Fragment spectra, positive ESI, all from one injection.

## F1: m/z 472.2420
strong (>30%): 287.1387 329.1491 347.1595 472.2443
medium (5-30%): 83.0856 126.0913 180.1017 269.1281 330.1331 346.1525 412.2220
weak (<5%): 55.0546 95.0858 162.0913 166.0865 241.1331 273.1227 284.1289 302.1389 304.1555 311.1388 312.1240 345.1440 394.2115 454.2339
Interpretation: Ion C25H34N3O6+, likely [M+H]+ of C25H33N3O6; structure open. Likely class: Tetrapyrroles and derivatives. Confidence 0.91. Eluted at 267 s.

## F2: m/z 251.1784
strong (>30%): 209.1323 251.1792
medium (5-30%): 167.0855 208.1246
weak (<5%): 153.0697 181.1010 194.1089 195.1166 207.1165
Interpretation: The ion is C19H23+. Confidence 1.00. Eluted at 282 s.

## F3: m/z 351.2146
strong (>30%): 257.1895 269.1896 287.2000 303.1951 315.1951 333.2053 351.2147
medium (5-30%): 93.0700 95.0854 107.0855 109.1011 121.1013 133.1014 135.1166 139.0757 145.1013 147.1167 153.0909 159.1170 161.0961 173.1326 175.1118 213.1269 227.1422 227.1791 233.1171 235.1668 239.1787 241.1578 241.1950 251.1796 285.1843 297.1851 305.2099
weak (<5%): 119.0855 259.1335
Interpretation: The ion is C20H31O5+. Likely class: Prenol lipids. Confidence 1.00. Eluted at 274 s.

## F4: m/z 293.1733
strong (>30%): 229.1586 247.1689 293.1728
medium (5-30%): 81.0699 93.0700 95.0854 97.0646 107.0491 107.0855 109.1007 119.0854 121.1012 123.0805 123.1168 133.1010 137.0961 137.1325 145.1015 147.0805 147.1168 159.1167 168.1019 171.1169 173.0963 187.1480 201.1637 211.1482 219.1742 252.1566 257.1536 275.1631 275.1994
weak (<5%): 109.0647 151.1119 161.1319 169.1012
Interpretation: Ion C17H25O4+, likely [M+H]+ of C17H24O4; structure open. Confidence 0.94. Eluted at 268 s.
Ranked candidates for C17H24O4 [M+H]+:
Aquilarabietic acid K, CC1(C(=O)O)CCCC2(C)C3CCC(=O)CC3C(=O)CC12: 0.40
CC1(C(=O)O)CCCC2(C)C1CCC13OC1C(=O)CCC23: 0.06
CC1(C(=O)O)CCCC2(C)C1CCC1=CC(=O)CCC12O: 0.05
not listed: 0.49

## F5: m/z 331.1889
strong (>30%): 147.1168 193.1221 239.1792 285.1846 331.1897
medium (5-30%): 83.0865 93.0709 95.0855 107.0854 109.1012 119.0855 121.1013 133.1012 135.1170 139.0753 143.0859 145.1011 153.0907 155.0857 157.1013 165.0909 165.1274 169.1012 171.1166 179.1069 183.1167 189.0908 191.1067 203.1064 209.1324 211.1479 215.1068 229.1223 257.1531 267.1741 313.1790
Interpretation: The ion is C20H27O4+. Confidence 1.00. Eluted at 279 s.

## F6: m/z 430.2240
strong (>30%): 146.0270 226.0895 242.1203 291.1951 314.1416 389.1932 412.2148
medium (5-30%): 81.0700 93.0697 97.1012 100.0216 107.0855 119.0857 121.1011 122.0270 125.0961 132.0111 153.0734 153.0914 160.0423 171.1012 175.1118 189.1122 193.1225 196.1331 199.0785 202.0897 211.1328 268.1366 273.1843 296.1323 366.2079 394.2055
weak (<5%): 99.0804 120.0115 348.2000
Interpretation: Ion C21H36NO6S+, likely [M+H]+ of C21H35NO6S; structure open. Confidence 0.94. Eluted at 271 s.

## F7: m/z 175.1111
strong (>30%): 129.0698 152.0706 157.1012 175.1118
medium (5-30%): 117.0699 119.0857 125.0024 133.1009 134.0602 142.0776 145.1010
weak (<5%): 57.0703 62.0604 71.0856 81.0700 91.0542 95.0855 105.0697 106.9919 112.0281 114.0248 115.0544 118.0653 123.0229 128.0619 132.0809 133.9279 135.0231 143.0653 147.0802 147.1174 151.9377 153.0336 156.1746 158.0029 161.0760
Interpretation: The ion is C12H15O+. Confidence 1.00. Eluted at 270 s.

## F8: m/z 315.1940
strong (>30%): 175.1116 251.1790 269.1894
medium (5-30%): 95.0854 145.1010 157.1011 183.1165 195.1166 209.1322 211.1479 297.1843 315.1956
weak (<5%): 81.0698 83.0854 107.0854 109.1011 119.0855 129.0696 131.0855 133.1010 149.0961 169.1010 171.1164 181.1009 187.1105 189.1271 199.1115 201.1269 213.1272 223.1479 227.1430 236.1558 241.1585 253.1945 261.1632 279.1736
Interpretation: The ion is C20H27O3+. Likely class: Prenol lipids. Confidence 1.00. Eluted at 269 s.

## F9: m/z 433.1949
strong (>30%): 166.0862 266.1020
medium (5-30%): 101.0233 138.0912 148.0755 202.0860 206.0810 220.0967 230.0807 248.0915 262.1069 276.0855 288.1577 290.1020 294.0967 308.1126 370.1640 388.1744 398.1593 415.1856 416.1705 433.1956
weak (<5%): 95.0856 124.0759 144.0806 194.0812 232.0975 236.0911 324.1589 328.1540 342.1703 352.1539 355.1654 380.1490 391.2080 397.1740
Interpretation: The ion is C22H29N2O7+. Confidence 0.99. Eluted at 269 s.

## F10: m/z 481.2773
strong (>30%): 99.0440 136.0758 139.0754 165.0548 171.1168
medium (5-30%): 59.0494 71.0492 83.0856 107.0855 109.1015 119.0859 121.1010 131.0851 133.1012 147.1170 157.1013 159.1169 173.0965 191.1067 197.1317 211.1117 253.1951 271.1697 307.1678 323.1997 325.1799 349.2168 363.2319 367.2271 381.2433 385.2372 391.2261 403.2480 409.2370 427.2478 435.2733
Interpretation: Ion formula probably C26H41O8+. Confidence 0.75. Eluted at 274 s.

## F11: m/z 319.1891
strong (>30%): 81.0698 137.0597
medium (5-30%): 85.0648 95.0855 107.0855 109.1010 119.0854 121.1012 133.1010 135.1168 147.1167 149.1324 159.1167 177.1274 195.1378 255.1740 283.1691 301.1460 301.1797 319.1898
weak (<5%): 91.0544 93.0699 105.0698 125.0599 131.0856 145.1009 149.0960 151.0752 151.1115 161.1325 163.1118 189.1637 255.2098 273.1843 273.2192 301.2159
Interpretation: The ion is C19H27O4+. Confidence 0.99. Eluted at 278 s.

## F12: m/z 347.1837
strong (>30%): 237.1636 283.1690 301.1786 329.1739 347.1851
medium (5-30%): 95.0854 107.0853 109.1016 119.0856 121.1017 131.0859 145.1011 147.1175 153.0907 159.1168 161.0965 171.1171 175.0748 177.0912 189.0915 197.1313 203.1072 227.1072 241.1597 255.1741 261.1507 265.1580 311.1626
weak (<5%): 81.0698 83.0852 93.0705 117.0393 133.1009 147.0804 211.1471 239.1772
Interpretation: The ion is C20H27O5+. Confidence 1.00. Eluted at 270 s.

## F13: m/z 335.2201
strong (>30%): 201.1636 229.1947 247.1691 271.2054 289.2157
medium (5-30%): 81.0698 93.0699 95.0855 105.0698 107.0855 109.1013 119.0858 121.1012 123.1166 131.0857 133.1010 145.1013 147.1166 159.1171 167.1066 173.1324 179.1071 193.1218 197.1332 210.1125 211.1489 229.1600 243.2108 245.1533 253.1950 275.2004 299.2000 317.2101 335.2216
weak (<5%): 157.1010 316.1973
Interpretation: Ion C20H31O4+, likely [M+H]+ of C20H30O4; structure open. Confidence 0.90. Eluted at 275 s.

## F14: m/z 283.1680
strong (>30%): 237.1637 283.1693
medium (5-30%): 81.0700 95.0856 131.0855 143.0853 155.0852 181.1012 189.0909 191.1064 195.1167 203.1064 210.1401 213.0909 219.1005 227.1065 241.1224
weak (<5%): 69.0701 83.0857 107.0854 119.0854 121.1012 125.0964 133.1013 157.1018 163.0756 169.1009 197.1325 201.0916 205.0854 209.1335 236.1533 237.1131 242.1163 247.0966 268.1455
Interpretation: The ion is C19H23O2+. Confidence 0.90. Eluted at 270 s.

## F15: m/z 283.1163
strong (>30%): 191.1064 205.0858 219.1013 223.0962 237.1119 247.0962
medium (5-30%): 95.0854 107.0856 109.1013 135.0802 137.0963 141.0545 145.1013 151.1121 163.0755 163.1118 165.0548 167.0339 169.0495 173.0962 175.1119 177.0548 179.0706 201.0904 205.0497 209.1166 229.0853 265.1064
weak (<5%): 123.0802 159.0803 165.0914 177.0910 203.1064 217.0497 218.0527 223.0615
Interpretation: Ion C14H19O6+, likely [M+H]+ of C14H18O6; structure open. Confidence 0.95. Eluted at 282 s.

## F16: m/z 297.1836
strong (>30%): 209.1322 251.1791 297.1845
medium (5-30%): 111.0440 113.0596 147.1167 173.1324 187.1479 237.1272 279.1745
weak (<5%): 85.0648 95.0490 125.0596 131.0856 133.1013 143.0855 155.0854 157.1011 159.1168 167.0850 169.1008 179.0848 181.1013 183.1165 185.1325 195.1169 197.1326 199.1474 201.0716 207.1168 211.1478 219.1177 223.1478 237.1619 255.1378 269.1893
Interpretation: The ion is C20H25O2+. Confidence 1.00. Eluted at 282 s.

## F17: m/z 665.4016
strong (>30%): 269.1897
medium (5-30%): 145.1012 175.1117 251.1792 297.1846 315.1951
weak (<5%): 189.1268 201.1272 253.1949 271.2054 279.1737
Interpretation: The ion is C40H57O8+. Confidence 0.94. Eluted at 270 s.

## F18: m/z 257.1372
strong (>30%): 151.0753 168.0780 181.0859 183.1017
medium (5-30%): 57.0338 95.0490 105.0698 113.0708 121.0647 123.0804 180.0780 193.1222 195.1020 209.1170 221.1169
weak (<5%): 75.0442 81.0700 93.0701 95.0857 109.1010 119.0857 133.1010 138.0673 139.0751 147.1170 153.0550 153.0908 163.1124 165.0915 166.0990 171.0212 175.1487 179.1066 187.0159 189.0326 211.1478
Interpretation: Ion C13H21O5+, likely [M+H]+ of C13H20O5; structure open. Confidence 0.99. Eluted at 277 s.

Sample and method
Organism or sample type: Mandrillus sphinx
Instrument: Q Exactive
Preparation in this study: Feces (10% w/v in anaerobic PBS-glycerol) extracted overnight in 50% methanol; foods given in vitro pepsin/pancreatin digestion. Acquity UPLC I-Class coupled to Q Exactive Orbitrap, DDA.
Extract: 50% methanol
Material: feces
Method: LC-MS/MS, Q Exactive, DDA
Data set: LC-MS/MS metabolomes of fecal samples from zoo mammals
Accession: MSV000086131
